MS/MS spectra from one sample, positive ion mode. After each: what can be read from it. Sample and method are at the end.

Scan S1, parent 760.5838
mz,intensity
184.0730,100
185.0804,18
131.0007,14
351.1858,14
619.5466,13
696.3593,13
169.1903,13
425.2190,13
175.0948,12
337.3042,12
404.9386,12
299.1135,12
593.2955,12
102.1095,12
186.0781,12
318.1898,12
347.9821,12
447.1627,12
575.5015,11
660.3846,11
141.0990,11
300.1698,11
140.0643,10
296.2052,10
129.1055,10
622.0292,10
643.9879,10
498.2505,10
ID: Fragments are those of a phosphatidylcholine. Mass fits PC 34:1, C42H82NO8P, as [M+H]+. Only the total of carbons and double bonds is known. RT = 407 s.
Fragment ions: 575.5015 C37H67O4+; 185.0804 C9H13O4+; 184.0730 C5H15NO4P+

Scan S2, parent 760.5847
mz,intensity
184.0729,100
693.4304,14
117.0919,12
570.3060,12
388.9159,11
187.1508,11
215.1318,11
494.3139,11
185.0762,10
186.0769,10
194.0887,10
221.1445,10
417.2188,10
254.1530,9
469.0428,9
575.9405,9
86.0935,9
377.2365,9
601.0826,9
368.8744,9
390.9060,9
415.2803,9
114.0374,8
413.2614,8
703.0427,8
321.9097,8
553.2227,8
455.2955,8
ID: Lipid: PC 34:1 (C42H82NO8P, [M+H]+). Only the total of carbons and double bonds is known. RT = 413 s.
Fragment ions: 415.2803 C19H44O7P+; 184.0729 C5H15NO4P+; 117.0919 C6H13O2+

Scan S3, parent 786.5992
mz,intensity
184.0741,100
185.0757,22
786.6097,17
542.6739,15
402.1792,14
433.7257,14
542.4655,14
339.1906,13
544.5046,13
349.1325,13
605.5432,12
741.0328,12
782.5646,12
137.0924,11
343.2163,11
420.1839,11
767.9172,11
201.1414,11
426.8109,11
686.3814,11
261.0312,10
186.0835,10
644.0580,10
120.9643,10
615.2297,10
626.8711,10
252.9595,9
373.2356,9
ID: Lipid: PC 36:2 (C44H84NO8P, [M+H]+). Sum composition; the individual chains are not resolved. RT = 435 s.
Fragment ions: 786.6097 C44H85NO8P+ precursor; 542.4655 C32H65NO3P+; 339.1906 C15H32O6P+; 261.0312 C13H10O4P+; 184.0741 C5H15NO4P+

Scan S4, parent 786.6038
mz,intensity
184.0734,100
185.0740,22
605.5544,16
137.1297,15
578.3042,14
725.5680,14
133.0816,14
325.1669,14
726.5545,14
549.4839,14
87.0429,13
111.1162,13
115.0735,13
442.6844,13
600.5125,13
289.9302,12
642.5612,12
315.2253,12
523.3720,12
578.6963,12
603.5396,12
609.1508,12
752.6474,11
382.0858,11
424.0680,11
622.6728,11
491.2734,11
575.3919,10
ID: [M+H]+ of PC 36:2, C44H84NO8P (rule-based lipid annotation). RT = 462 s.
Fragment ions: 642.5612 C38H77NO4P+; 600.5125 C35H71NO4P+; 523.3720 C27H56O7P+; 491.2734 C24H44O8P+; 184.0734 C5H15NO4P+; 111.1162 C8H15+; 87.0429 C4H7O2+

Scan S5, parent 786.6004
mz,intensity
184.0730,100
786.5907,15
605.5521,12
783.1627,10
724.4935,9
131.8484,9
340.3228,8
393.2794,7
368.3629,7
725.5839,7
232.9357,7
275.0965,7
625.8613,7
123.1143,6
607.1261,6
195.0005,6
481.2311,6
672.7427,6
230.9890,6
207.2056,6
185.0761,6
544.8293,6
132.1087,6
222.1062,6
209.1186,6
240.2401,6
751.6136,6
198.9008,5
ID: Fragments are those of a phosphatidylcholine. Mass fits PC 36:2, C44H84NO8P, as [M+H]+. Only the total of carbons and double bonds is known. RT = 466 s.
Fragment ions: 725.5839 C43H82O6P+ loss of CH3NO2; 605.5521 C39H73O4+; 340.3228 C21H42NO2+; 209.1186 C12H17O3+; 184.0730 C5H15NO4P+

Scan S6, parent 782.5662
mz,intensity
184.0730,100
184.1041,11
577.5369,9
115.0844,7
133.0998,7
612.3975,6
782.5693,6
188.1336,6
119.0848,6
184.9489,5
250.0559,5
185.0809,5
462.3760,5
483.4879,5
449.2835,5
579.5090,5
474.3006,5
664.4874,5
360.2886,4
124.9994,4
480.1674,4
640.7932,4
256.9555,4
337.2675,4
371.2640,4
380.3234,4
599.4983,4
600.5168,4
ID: Likely formula C44H80NO8P ([M+H]+, ion C44H81NO8P+). (p = 1.00). RT = 523 s.
Fragment ions: 782.5693 C44H81NO8P+ precursor; 612.3975 C33H59NO7P+; 474.3006 C24H45NO6P+; 449.2835 C26H42O4P+; 360.2886 C23H38NO2+; 185.0809 C9H13O4+; 184.9489 C2H2O8P+; 184.0730 C5H15NO4P+; 133.0998 C10H13+; 124.9994 C2H6O4P+; 119.0848 C9H11+

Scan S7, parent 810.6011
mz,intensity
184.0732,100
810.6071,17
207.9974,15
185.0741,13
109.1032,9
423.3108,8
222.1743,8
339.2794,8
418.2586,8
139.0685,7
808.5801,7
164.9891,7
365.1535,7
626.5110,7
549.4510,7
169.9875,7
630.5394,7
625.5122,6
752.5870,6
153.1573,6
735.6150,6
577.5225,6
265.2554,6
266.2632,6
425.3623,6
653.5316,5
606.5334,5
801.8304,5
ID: phosphatidylcholine; PC 38:4; C46H84NO8P; [M+H]+. RT = 529 s.
Fragment ions: 810.6071 C46H85NO8P+ precursor; 625.5122 C34H74O7P+; 549.4510 C34H61O5+; 425.3623 C26H49O4+; 423.3108 C25H43O5+; 184.0732 C5H15NO4P+

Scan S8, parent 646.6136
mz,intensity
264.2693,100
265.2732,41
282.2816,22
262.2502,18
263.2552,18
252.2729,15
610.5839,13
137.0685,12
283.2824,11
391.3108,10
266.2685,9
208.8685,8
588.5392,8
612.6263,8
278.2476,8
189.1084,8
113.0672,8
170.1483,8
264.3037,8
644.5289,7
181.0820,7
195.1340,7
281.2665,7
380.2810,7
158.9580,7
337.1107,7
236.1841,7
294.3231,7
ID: Cer 18:1;O2/24:2, C42H79NO3, [M+H]+; ceramide by its class-specific fragments. RT = 665 s.
Fragment ions: 588.5392 C38H70NO3+ loss of C4H10; 282.2816 C18H36NO+; 278.2476 C18H32NO+; 264.2693 C18H34N+

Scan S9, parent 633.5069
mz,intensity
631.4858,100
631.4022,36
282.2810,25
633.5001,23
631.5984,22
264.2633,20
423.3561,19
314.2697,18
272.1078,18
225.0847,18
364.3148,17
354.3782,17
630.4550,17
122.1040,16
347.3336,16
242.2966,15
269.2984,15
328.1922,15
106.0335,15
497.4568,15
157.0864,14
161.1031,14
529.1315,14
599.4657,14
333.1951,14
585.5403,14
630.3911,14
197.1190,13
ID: Unassigned. RT = 695 s

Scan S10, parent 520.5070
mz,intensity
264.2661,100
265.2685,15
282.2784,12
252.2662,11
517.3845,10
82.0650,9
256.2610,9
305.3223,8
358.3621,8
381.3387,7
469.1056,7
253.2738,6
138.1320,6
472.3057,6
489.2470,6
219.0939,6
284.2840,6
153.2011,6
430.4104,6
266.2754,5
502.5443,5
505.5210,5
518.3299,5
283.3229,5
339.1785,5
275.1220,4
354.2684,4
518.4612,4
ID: Head-group and chain ions give ceramide: Cer 18:1;O2/16:0, C34H67NO3, [M+H-H2O]+. RT = 749 s.
Fragment ions: 305.3223 C22H41+; 282.2784 C18H36NO+; 82.0650 C5H8N+

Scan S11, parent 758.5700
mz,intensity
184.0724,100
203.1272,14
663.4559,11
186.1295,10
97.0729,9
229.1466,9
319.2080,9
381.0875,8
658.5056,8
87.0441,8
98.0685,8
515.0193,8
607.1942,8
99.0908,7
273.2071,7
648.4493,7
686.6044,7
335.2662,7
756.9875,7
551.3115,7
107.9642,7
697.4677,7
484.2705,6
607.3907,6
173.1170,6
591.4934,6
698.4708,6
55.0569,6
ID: Lipid: PC 34:2 (C42H80NO8P, [M+H]+). Sum composition; the individual chains are not resolved. RT = 771 s.
Fragment ions: 319.2080 C23H27O+; 273.2071 C15H29O4+; 203.1272 C10H19O4+; 184.0724 C5H15NO4P+; 173.1170 C9H17O3+; 87.0441 C4H7O2+

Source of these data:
Source given for the study: Homo sapiens
Acquired on: maXis
Preparation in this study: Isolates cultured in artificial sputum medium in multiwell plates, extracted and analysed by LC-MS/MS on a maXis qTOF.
Medium: artificial sputum medium
Material: culture
Study: CF Strains ASM Media
Accession: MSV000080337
